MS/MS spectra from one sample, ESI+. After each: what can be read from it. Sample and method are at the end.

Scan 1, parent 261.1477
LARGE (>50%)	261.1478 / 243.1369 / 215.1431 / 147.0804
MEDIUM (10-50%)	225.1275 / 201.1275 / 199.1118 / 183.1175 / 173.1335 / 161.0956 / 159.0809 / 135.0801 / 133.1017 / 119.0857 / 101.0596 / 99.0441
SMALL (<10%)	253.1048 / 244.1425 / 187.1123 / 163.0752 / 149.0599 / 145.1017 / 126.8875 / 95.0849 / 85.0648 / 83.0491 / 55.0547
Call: Composition C16H21O3+; not identified further. Estimated probability 1.00. It comes off at 4.3 min.
Fragment ions: 55.0547: C4H7+; 83.0491: C5H7O+; 85.0648: C5H9O+; 95.0849: C7H11+; 99.0441: C5H7O2+; 101.0596: C5H9O2+; 119.0857: C9H11+; 133.1017: C10H13+; 135.0801: C9H11O+; 145.1017: C11H13+; 147.0804: C10H11O+; 149.0599: C9H9O2+; 159.0809: C11H11O+; 161.0956: C11H13O+; 163.0752: C10H11O2+ (loss of C6H10O); 187.1123: C13H15O+ (loss of C3H6O2); 199.1118: C14H15O+ (loss of C2H6O2); 201.1275: C14H17O+ (loss of C2H4O2); 215.1431: C15H19O+ (loss of CH2O2); 225.1275: C16H17O+ (loss of 2 H2O); 243.1369: C16H19O2+ (loss of H2O); 261.1478: C16H21O3+ (precursor)

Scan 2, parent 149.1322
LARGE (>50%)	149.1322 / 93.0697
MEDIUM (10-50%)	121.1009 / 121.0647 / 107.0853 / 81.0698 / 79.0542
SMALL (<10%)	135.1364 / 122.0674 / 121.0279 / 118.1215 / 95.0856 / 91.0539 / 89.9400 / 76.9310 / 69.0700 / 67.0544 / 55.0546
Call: Composition C11H17+; not identified further. Estimated probability 1.00. It comes off at 4.4 min.
Fragment ions: 55.0546: C4H7+ (loss of C7H10); 67.0544: C5H7+ (loss of C6H10); 69.0700: C5H9+ (loss of C6H8); 79.0542: C6H7+ (loss of C5H10); 81.0698: C6H9+ (loss of C5H8); 91.0539: C7H7+ (loss of C4H10); 93.0697: C7H9+ (loss of C4H8); 107.0853: C8H11+ (loss of C3H6); 121.1009: C9H13+ (loss of C2H4); 149.1322: C11H17+ (precursor)

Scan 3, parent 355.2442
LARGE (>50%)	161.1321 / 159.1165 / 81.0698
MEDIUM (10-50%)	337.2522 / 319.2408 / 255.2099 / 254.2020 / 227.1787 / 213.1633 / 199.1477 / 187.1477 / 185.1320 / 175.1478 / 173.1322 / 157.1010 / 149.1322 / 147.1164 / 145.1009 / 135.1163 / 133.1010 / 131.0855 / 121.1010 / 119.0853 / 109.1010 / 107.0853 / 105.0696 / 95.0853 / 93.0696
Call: Level 4: C18H36O5 | [M+Na]+. It comes off at 4.5 min.
Fragment ions: 81.0698: C6H9+; 93.0696: C7H9+; 95.0853: C7H11+; 105.0696: C8H9+; 107.0853: C8H11+; 109.1010: C8H13+; 119.0853: C9H11+; 121.1010: C9H13+; 131.0855: C10H11+; 133.1010: C10H13+; 135.1163: C10H15+; 145.1009: C11H13+; 147.1164: C11H15+; 149.1322: C11H17+; 157.1010: C12H13+; 159.1165: C12H15+; 161.1321: C12H17+; 173.1322: C13H17+; 175.1478: C13H19+; 185.1320: C14H17+; 187.1477: C14H19+; 199.1477: C15H19+; 213.1633: C16H21+; 227.1787: C17H23+

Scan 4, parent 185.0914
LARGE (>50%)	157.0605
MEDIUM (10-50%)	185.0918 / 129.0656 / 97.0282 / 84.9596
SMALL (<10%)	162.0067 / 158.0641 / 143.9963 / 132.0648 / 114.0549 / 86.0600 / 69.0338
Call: Ion C8H13N2O3+, likely [M+H]+ of C8H12N2O3; structure open. Estimated probability 0.99. It comes off at 4.4 min.
Fragment ions: 69.0338: C4H5O+; 86.0600: C4H8NO+ (loss of C4H5NO2); 97.0282: C5H5O2+ (loss of C3H8N2O); 114.0549: C5H8NO2+ (loss of C3H5NO); 129.0656: C5H9N2O2+ (loss of C3H4O); 132.0648: C5H10NO3+ (loss of C3H3N); 157.0605: C6H9N2O3+ (loss of C2H4); 185.0918: C8H13N2O3+ (precursor)
Possible structures for C8H12N2O3 [M+H]+ (probability): barbital, CCC1(CC)C(=O)NC(=O)NC1=O, p=0.39; 1,5-diethyl-1,3-diazinane-2,4,6-trione, CCC1C(=O)NC(=O)N(CC)C1=O, p=0.04; 6-ethoxy-5,5-dimethylpyrimidine-2,4-dione, CCOC1=NC(=O)NC(=O)C1(C)C, p=0.03; not listed, p=0.54

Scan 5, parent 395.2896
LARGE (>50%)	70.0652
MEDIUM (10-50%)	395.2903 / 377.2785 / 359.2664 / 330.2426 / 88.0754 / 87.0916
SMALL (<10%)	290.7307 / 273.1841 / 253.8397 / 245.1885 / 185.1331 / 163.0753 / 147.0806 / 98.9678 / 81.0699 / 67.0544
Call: Ion C22H39N2O4+, likely [M+H]+ of C22H38N2O4; structure open. Estimated probability 0.82. It comes off at 4.5 min.
Fragment ions: 67.0544: C5H7+; 70.0652: C4H8N+; 81.0699: C6H9+; 87.0916: C4H11N2+; 88.0754: C4H10NO+; 147.0806: C10H11O+; 163.0753: C10H11O2+; 245.1885: C17H25O+; 330.2426: C21H32NO2+ (loss of CH7NO2); 377.2785: C22H37N2O3+ (loss of H2O); 395.2903: C22H39N2O4+ (precursor)

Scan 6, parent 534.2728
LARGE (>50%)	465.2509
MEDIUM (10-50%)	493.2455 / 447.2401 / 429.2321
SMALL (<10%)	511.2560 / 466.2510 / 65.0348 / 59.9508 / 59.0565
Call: Not annotated. It comes off at 4.7 min.

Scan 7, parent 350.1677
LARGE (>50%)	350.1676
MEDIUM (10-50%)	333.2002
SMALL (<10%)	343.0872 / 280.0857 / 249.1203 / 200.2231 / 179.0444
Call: No confident match or formula. It comes off at 4.8 min.

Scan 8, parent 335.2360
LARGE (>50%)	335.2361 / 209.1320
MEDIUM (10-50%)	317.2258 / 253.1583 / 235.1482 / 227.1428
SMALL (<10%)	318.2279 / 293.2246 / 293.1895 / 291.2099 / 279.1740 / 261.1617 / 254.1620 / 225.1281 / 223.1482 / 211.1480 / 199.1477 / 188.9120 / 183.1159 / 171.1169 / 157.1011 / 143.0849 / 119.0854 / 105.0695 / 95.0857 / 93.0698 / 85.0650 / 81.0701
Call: Best ion formula, uncertain: C24H31O+. Estimated probability 0.85. It comes off at 4.6 min.
Fragment ions: 81.0701: C6H9+; 85.0650: C5H9O+; 93.0698: C7H9+; 95.0857: C7H11+; 105.0695: C8H9+; 119.0854: C9H11+; 143.0849: C11H11+; 157.1011: C12H13+; 171.1169: C13H15+; 183.1159: C14H15+; 199.1477: C15H19+; 209.1320: C16H17+; 211.1480: C16H19+; 223.1482: C17H19+; 225.1281: C16H17O+; 227.1428: C16H19O+; 235.1482: C18H19+; 253.1583: C18H21O+ (loss of C6H10); 279.1740: C20H23O+ (loss of C4H8); 291.2099: C22H27+ (loss of C2H4O); 293.1895: C21H25O+ (loss of C3H6); 293.2246: C22H29+ (loss of C2H2O); 317.2258: C24H29+ (loss of H2O); 335.2361: C24H31O+ (precursor)

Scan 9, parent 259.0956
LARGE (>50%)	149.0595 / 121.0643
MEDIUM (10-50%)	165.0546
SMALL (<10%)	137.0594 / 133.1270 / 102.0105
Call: O-Desmethylangolensin, CC(C(=O)c1ccc(O)cc1O)c1ccc(O)cc1; C15H14O4, [M+H]+. No standard was run. Likely class: Stilbenes. Estimated probability 0.96. It comes off at 4.5 min.
Fragment ions: 121.0643: C8H9O+ (*C(C)c1ccc(O)cc1); 137.0594: C8H9O2+; 149.0595: C9H9O2+ (*C(=O)C(C)c1ccc(O)cc1); 165.0546: C9H9O3+ (*C(C)C(=O)c1ccc(O)cc1O)
Possible structures for C15H14O4 [M+H]+ (probability): O-Desmethylangolensin, CC(C(=O)c1ccc(O)cc1O)c1ccc(O)cc1, p=0.96; not listed, p=0.04

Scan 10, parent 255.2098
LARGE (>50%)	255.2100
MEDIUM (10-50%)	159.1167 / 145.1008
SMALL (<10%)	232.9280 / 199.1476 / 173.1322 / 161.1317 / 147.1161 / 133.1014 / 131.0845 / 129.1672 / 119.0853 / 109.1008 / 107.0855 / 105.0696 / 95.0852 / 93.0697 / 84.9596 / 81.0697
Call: Composition C19H27+; not identified further. Likely class: Steroids and steroid derivatives. Estimated probability 1.00. It comes off at 4.6 min.
Fragment ions: 81.0697: C6H9+; 93.0697: C7H9+; 95.0852: C7H11+; 105.0696: C8H9+; 107.0855: C8H11+; 109.1008: C8H13+; 119.0853: C9H11+; 131.0845: C10H11+; 133.1014: C10H13+; 145.1008: C11H13+; 147.1161: C11H15+; 159.1167: C12H15+ (loss of C7H12); 161.1317: C12H17+ (loss of C7H10); 173.1322: C13H17+ (loss of C6H10); 199.1476: C15H19+ (loss of C4H8); 255.2100: C19H27+ (precursor)

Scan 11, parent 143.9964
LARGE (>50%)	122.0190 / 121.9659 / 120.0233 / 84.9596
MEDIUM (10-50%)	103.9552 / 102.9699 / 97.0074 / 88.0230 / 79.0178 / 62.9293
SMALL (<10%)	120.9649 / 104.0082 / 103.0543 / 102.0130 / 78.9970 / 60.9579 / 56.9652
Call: Unknown. It comes off at 4.4 min.

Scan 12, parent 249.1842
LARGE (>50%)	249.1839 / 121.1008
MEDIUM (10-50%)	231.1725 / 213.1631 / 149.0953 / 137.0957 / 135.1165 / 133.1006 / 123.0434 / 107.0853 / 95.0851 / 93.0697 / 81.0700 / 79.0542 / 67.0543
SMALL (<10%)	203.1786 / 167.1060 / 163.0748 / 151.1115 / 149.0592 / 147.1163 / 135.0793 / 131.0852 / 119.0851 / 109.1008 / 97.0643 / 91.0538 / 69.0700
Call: Composition C16H25O2+; not identified further. Estimated probability 1.00. It comes off at 4.4 min.
Fragment ions: 67.0543: C5H7+; 69.0700: C5H9+; 79.0542: C6H7+; 81.0700: C6H9+; 91.0538: C7H7+; 93.0697: C7H9+; 95.0851: C7H11+; 97.0643: C6H9O+; 107.0853: C8H11+; 109.1008: C8H13+; 119.0851: C9H11+; 121.1008: C9H13+; 123.0434: C7H7O2+; 131.0852: C10H11+; 133.1006: C10H13+; 135.0793: C9H11O+; 135.1165: C10H15+; 137.0957: C9H13O+; 147.1163: C11H15+; 149.0592: C9H9O2+; 149.0953: C10H13O+; 151.1115: C10H15O+ (loss of C6H10O); 163.0748: C10H11O2+ (loss of C6H14); 167.1060: C10H15O2+ (loss of C6H10); 203.1786: C15H23+ (loss of CH2O2); 213.1631: C16H21+ (loss of 2 H2O); 249.1839: C16H25O2+ (precursor)

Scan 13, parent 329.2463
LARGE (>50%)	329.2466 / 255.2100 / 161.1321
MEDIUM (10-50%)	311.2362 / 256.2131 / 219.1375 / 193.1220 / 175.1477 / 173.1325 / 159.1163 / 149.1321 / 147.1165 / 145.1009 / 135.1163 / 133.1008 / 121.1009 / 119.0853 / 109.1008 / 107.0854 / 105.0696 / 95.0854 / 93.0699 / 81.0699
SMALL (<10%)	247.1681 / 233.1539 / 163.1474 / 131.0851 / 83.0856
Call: Composition C22H33O2+; not identified further. Estimated probability 1.00. It comes off at 4.6 min.
Fragment ions: 81.0699: C6H9+; 83.0856: C6H11+; 93.0699: C7H9+; 95.0854: C7H11+; 105.0696: C8H9+; 107.0854: C8H11+; 109.1008: C8H13+; 119.0853: C9H11+; 121.1009: C9H13+; 131.0851: C10H11+; 133.1008: C10H13+; 135.1163: C10H15+; 145.1009: C11H13+; 147.1165: C11H15+; 149.1321: C11H17+; 159.1163: C12H15+; 161.1321: C12H17+; 163.1474: C12H19+; 173.1325: C13H17+; 175.1477: C13H19+; 193.1220: C12H17O2+; 219.1375: C14H19O2+; 233.1539: C15H21O2+ (loss of C7H12); 247.1681: C16H23O2+ (loss of C6H10); 255.2100: C19H27+ (loss of C3H6O2); 311.2362: C22H31O+ (loss of H2O); 329.2466: C22H33O2+ (precursor)

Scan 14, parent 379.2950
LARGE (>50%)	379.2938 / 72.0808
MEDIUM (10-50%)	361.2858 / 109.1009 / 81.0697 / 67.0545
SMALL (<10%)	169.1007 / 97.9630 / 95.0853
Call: Best ion formula, uncertain: C22H39N2O3+. Estimated probability 0.67. It comes off at 4.5 min.
Fragment ions: 67.0545: C5H7+; 72.0808: C4H10N+; 81.0697: C6H9+; 95.0853: C7H11+; 109.1009: C8H13+; 169.1007: C13H13+; 361.2858: C22H37N2O2+ (loss of H2O); 379.2938: C22H39N2O3+ (precursor)

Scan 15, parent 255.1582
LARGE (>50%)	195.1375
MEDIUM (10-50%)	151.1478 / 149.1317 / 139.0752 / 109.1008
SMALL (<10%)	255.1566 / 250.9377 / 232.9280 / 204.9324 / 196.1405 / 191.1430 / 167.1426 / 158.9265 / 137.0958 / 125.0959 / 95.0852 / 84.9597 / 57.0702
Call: Ion C14H23O4+, likely [M+H]+ of C14H22O4; structure open. Estimated probability 0.90. It comes off at 4.8 min.
Fragment ions: 57.0702: C4H9+; 109.1008: C8H13+; 137.0958: C9H13O+; 139.0752: C8H11O2+; 149.1317: C11H17+; 151.1478: C11H19+; 167.1426: C11H19O+ (loss of C3H4O3); 195.1375: C12H19O2+ (loss of C2H4O2); 255.1566: C14H23O4+ (precursor)

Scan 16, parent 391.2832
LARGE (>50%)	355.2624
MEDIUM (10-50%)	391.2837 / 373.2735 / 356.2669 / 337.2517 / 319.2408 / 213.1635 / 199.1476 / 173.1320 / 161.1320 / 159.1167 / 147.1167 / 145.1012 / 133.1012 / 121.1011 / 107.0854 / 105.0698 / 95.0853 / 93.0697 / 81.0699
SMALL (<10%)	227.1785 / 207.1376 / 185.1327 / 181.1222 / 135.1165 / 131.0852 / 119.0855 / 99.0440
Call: Ion C24H39O4+, likely [M+H]+ of C24H38O4; structure open. Likely class: Steroids and steroid derivatives. Estimated probability 0.81. It comes off at 4.7 min.
Fragment ions: 81.0699: C6H9+; 93.0697: C7H9+; 95.0853: C7H11+; 99.0440: C5H7O2+; 105.0698: C8H9+; 107.0854: C8H11+; 119.0855: C9H11+; 121.1011: C9H13+; 131.0852: C10H11+; 133.1012: C10H13+; 135.1165: C10H15+; 145.1012: C11H13+; 147.1167: C11H15+; 159.1167: C12H15+; 161.1320: C12H17+; 173.1320: C13H17+; 181.1222: C11H17O2+; 185.1327: C14H17+; 199.1476: C15H19+; 207.1376: C13H19O2+; 213.1635: C16H21+; 227.1785: C17H23+; 319.2408: C24H31+ (loss of H8O4); 337.2517: C24H33O+ (loss of 3 H2O); 355.2624: C24H35O2+ (loss of 2 H2O); 373.2735: C24H37O3+ (loss of H2O); 391.2837: C24H39O4+ (precursor)
Possible structures for C24H38O4 [M+H]+ (probability): CC(CCC(=O)O)C1CCC2C3CC(=O)C4CC(O)CCC4(C)C3CCC12C, p=0.09; 3beta,7beta-Dihydroxychol-5-en-24-oic Acid, CC(CCC(=O)O)C1CCC2C3C(O)C=C4CC(O)CCC4(C)C3CCC12C, p=0.05; not listed, p=0.86

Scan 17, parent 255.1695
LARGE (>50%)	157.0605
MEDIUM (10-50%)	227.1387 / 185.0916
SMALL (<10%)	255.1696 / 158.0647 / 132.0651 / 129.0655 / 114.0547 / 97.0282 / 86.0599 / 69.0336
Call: Ion C13H23N2O3+, likely [M+H]+ of C13H22N2O3; structure open. Likely class: Diazines. Estimated probability 0.97. It comes off at 4.4 min.
Fragment ions: 86.0599: C4H8NO+; 97.0282: C5H5O2+; 114.0547: C5H8NO2+; 129.0655: C5H9N2O2+; 157.0605: C6H9N2O3+ (loss of C7H14); 185.0916: C8H13N2O3+ (loss of C5H10); 227.1387: C11H19N2O3+ (loss of C2H4); 255.1696: C13H23N2O3+ (precursor)
Possible structures for C13H22N2O3 [M+H]+ (probability): 1,5-diethyl-5-pentan-2-yl-1,3-diazinane-2,4,6-trione, CCCC(C)C1(CC)C(=O)NC(=O)N(CC)C1=O, p=0.13; 5,5-diethyl-1-pentan-3-yl-1,3-diazinane-2,4,6-trione, CCC(CC)N1C(=O)NC(=O)C(CC)(CC)C1=O, p=0.04; not listed, p=0.83

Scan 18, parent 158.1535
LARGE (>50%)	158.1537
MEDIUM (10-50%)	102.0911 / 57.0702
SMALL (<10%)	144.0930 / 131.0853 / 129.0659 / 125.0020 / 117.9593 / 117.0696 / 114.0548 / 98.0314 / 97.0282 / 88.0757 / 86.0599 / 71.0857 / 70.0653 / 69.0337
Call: Ion C9H20NO+, likely [M+H]+ of C9H19NO; structure open. Estimated probability 0.99. It comes off at 4.6 min.
Fragment ions: 57.0702: C4H9+; 70.0653: C4H8N+ (loss of C5H12O); 71.0857: C5H11+ (loss of C4H9NO); 86.0599: C4H8NO+ (loss of C5H12); 88.0757: C4H10NO+ (loss of C5H10); 102.0911: C5H12NO+ (loss of C4H8); 158.1537: C9H20NO+ (precursor)

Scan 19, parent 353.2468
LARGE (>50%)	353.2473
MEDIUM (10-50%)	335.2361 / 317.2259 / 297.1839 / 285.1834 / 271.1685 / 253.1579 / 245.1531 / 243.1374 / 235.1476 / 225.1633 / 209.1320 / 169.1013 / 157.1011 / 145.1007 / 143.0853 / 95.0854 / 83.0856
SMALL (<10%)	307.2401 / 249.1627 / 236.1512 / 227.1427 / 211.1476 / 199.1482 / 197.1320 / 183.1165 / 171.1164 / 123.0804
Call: Composition C24H33O2+; not identified further. Likely class: Steroids and steroid derivatives. Estimated probability 0.99. It comes off at 4.6 min.
Fragment ions: 83.0856: C6H11+; 95.0854: C7H11+; 123.0804: C8H11O+; 143.0853: C11H11+; 145.1007: C11H13+; 157.1011: C12H13+; 169.1013: C13H13+; 171.1164: C13H15+; 183.1165: C14H15+; 197.1320: C15H17+; 199.1482: C15H19+; 209.1320: C16H17+; 211.1476: C16H19+; 225.1633: C17H21+; 227.1427: C16H19O+; 235.1476: C18H19+; 243.1374: C16H19O2+; 245.1531: C16H21O2+; 249.1627: C19H21+; 253.1579: C18H21O+; 271.1685: C18H23O2+ (loss of C6H10); 285.1834: C19H25O2+ (loss of C5H8); 297.1839: C20H25O2+ (loss of C4H8); 307.2401: C23H31+ (loss of CH2O2); 317.2259: C24H29+ (loss of 2 H2O); 335.2361: C24H31O+ (loss of H2O); 353.2473: C24H33O2+ (precursor)

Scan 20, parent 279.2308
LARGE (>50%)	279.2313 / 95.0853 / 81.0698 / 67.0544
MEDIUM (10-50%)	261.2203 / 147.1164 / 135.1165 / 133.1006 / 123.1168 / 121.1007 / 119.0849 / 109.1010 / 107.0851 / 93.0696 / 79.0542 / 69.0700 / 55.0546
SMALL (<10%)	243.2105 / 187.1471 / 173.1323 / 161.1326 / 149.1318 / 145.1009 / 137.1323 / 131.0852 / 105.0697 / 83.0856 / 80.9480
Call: Composition C18H31O2+; not identified further. Likely class: Fatty Acyls. Estimated probability 1.00. It comes off at 4.3 min.
Fragment ions: 55.0546: C4H7+; 67.0544: C5H7+; 69.0700: C5H9+; 79.0542: C6H7+; 81.0698: C6H9+; 83.0856: C6H11+; 93.0696: C7H9+; 95.0853: C7H11+; 105.0697: C8H9+; 107.0851: C8H11+; 109.1010: C8H13+; 119.0849: C9H11+; 121.1007: C9H13+; 123.1168: C9H15+; 131.0852: C10H11+; 133.1006: C10H13+; 135.1165: C10H15+; 137.1323: C10H17+; 145.1009: C11H13+; 147.1164: C11H15+; 149.1318: C11H17+; 161.1326: C12H17+; 243.2105: C18H27+ (loss of 2 H2O); 261.2203: C18H29O+ (loss of H2O); 279.2313: C18H31O2+ (precursor)

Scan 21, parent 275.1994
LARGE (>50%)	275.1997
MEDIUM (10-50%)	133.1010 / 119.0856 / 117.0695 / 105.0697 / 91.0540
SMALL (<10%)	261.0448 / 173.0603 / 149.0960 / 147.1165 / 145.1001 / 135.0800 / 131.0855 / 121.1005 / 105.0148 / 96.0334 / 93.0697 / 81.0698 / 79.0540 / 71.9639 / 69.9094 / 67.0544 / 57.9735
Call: Composition C18H27O2+; not identified further. Estimated probability 1.00. It comes off at 4.8 min.
Fragment ions: 67.0544: C5H7+; 79.0540: C6H7+; 81.0698: C6H9+; 91.0540: C7H7+; 93.0697: C7H9+; 105.0697: C8H9+; 117.0695: C9H9+; 119.0856: C9H11+; 121.1005: C9H13+; 131.0855: C10H11+; 133.1010: C10H13+; 135.0800: C9H11O+; 145.1001: C11H13+; 147.1165: C11H15+; 149.0960: C10H13O+; 275.1997: C18H27O2+ (precursor)

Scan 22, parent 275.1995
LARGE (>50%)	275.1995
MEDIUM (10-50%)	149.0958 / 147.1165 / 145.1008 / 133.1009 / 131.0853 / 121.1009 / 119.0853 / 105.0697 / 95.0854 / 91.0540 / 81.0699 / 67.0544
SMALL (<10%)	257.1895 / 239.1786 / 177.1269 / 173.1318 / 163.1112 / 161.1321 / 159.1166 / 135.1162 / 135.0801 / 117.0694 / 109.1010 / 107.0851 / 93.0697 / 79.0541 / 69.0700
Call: Composition C18H27O2+; not identified further. Estimated probability 1.00. It comes off at 4.3 min.
Fragment ions: 67.0544: C5H7+; 69.0700: C5H9+; 79.0541: C6H7+; 81.0699: C6H9+; 91.0540: C7H7+; 93.0697: C7H9+; 95.0854: C7H11+; 105.0697: C8H9+; 107.0851: C8H11+; 109.1010: C8H13+; 117.0694: C9H9+; 119.0853: C9H11+; 121.1009: C9H13+; 131.0853: C10H11+; 133.1009: C10H13+; 135.0801: C9H11O+; 135.1162: C10H15+; 145.1008: C11H13+; 147.1165: C11H15+; 149.0958: C10H13O+; 159.1166: C12H15+; 161.1321: C12H17+; 163.1112: C11H15O+; 173.1318: C13H17+; 177.1269: C12H17O+ (loss of C6H10O); 239.1786: C18H23+ (loss of 2 H2O); 257.1895: C18H25O+ (loss of H2O); 275.1995: C18H27O2+ (precursor)

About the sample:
Species: Rattus norvegicus
Mass spectrometer: Q Exactive
Setting: site NY
Extract: 50% MeOH
Method: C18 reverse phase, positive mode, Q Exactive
Material: cecum
Study: CMI - SEED - Cecum Metabolomics
Tags: rat, cecum, SEED, CMI
MassIVE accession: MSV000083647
